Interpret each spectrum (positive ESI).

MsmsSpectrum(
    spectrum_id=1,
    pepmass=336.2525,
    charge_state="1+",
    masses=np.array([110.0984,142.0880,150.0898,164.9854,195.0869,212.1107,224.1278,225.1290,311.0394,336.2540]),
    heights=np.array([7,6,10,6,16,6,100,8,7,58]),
    ion=["","","","","","","C12H18NO3+","","","C20H34NO3+ precursor"]
)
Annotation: Composition C20H34NO3+; not identified further. Estimated probability 0.99. Eluted at 8.2 min.

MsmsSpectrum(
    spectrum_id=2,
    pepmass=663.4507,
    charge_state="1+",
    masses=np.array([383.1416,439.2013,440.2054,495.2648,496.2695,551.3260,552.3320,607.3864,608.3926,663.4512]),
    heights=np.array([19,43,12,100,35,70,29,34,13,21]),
    ion=["C22H24O4P+","C26H32O4P+","","C30H40O4P+","","C34H48O4P+","","","","C42H64O4P+ precursor"]
)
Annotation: [M+H]+, C42H63O4P, CC(C)(C)c1ccc(OP(=O)(Oc2ccc(C(C)(C)C)cc2C(C)(C)C)Oc2ccc(C(C)(C)C)cc2C(C)(C)C)c(C(C)(C)C)c1, Tris(2,4-di-tert-butylphenyl)phosphate [level 2]. Class: Organic acids and derivatives / Organic phosphoric acids and derivatives. Eluted at 9.4 min.

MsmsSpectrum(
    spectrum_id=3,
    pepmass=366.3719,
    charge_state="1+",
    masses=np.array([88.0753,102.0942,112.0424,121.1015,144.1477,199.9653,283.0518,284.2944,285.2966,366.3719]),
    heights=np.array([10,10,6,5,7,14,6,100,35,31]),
    ion=["C4H10NO+","","","C9H13+","","","","C18H38NO+","","C24H48NO+ precursor"]
)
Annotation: Composition C24H48NO+; not identified further. Estimated probability 0.95. Eluted at 10.1 min.

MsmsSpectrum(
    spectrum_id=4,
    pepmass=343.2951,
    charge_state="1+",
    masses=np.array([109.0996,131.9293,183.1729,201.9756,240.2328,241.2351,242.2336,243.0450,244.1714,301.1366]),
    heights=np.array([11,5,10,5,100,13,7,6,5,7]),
    ion=["","","","","C15H30NO+","","","","",""]
)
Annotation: Composition C19H39N2O3+; not identified further. Class: Carboxylic acids and derivatives. Estimated probability 0.99. Eluted at 5.4 min.

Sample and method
Source: Rattus norvegicus
MS platform: maXis
Preparation in this study: Fecal pellets (50 mg) extracted in 50% MeOH with bead homogenization, lyophilized and resuspended. Kinetex C18 UHPLC with a water/acetonitrile formic acid gradient, positive ESI, data-dependent MS/MS.
Sample: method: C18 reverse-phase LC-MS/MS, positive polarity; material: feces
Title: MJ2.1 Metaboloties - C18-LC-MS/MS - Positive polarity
